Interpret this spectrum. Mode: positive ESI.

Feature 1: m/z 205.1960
105.0700|0.142 = C8H9+
107.0861|1.000 = C8H11+ (C7H14 lost)
109.1016|0.546 = C8H13+ (C7H12 lost)
121.1029|0.658
123.1167|0.340 = C9H15+ (C6H10 lost)
124.0356|0.160
135.1174|0.636 = C10H15+ (C5H10 lost)
149.1325|0.893 = C11H17+ (C4H8 lost)
163.1511|0.189
165.0712|0.144
179.0870|0.172
192.0944|0.156
194.1100|0.186
205.1942|0.172 = precursor
Annotation: Ion formula C15H25+; adduct and structure open. (p = 0.99).

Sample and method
Organism listed for the study: Fungus from Brazilian amazon
Instrument: Xevo G2-S QTof
Method: Xevo G2-S QTof
Setting: Brazilian Amazon
Project: Metabolomic of Fungus from Brazilian amazon
